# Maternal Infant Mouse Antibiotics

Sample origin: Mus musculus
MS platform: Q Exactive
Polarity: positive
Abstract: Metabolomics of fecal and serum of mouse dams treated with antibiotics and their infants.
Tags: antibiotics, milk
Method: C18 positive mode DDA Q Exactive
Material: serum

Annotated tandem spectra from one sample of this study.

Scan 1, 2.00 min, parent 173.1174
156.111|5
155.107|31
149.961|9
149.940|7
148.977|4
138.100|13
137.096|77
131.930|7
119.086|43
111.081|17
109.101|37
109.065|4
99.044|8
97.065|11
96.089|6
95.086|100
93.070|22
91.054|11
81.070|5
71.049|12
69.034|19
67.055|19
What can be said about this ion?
The ion is C9H17O3+. Confidence 0.99.
Fragment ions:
  67.055 C5H7+
  69.034 C4H5O+
  71.049 C4H7O+
  81.070 C6H9+ loss of C3H8O3
  91.054 C7H7+ loss of C2H10O3
  93.070 C7H9+ loss of C2H8O3
  95.086 C7H11+ loss of C2H6O3
  97.065 C6H9O+ loss of C3H8O2
  99.044 C5H7O2+ loss of C4H10O
  109.065 C7H9O+ loss of C2H8O2
  109.101 C8H13+ loss of CH2O2 + H2O
  111.081 C7H11O+ loss of C2H6O2
  119.086 C9H11+ loss of 3 H2O
  137.096 C9H13O+ loss of 2 H2O
  155.107 C9H15O2+ loss of H2O

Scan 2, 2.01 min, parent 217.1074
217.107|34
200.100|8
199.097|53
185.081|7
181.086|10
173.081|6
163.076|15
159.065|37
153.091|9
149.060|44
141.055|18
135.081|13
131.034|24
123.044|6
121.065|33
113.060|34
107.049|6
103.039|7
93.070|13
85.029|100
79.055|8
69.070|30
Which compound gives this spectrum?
Tentative composition C10H17O5+. Confidence 0.78.
Fragment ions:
  69.070 C5H9+
  79.055 C6H7+
  85.029 C4H5O2+
  93.070 C7H9+
  103.039 C4H7O3+
  107.049 C7H7O+
  113.060 C6H9O2+
  121.065 C8H9O+ loss of C2H8O4
  123.044 C7H7O2+ loss of C3H10O3
  131.034 C5H7O4+ loss of C5H10O
  135.081 C9H11O+ loss of CH6O4
  141.055 C7H9O3+ loss of C3H8O2
  149.060 C9H9O2+ loss of CH8O3
  153.091 C9H13O2+ loss of CH2O2 + H2O
  159.065 C7H11O4+ loss of C3H6O
  163.076 C10H11O2+ loss of 3 H2O
  173.081 C8H13O4+ loss of C2H4O
  181.086 C10H13O3+ loss of 2 H2O
  185.081 C9H13O4+ loss of CH4O
  199.097 C10H15O4+ loss of H2O
  217.107 C10H17O5+ precursor

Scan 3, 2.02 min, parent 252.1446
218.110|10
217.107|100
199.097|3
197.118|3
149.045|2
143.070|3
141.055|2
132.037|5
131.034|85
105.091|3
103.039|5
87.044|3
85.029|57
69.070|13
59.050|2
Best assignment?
Ion C10H22NO6+, likely [M+NH4]+ of C10H18O6; structure open. Confidence 0.99.
Fragment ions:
  69.070 C5H9+
  85.029 C4H5O2+
  103.039 C4H7O3+
  131.034 C5H7O4+
  217.107 C10H17O5+ loss of H2O + NH3

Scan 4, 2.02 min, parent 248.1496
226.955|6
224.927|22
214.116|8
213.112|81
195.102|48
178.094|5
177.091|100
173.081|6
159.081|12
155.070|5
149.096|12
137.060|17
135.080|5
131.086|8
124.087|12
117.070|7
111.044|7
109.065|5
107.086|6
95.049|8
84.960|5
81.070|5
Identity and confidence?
Ion C11H22NO5+, likely [M+NH4]+ of C11H18O5; structure open. Confidence 0.99.
Fragment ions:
  81.070 C6H9+
  95.049 C6H7O+
  107.086 C8H11+
  109.065 C7H9O+
  111.044 C6H7O2+
  117.070 C9H9+
  131.086 C10H11+
  135.080 C9H11O+
  137.060 C8H9O2+
  149.096 C10H13O+ loss of CH9NO4
  155.070 C8H11O3+ loss of C3H11NO2
  159.081 C11H11O+ loss of H11NO4
  173.081 C8H13O4+ loss of C3H9NO
  177.091 C11H13O2+ loss of H9NO3
  195.102 C11H15O3+ loss of 2 H2O + NH3
  213.112 C11H17O4+ loss of H2O + NH3

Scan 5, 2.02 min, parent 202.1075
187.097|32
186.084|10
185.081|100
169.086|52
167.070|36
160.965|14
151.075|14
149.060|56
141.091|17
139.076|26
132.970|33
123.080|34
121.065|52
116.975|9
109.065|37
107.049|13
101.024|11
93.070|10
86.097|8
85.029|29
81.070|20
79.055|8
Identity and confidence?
The ion is C9H16NO4+. Confidence 1.00.
Fragment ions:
  79.055 C6H7+
  81.070 C6H9+
  85.029 C4H5O2+
  93.070 C7H9+
  101.024 C4H5O3+
  107.049 C7H7O+ loss of C2H9NO3
  109.065 C7H9O+ loss of C2H7NO3
  121.065 C8H9O+ loss of CH7NO3
  123.080 C8H11O+ loss of CH5NO3
  139.076 C8H11O2+ loss of CH5NO2
  141.091 C8H13O2+ loss of CH3NO2
  149.060 C9H9O2+ loss of 2 H2O + NH3
  167.070 C9H11O3+ loss of H2O + NH3
  185.081 C9H13O4+ loss of NH3
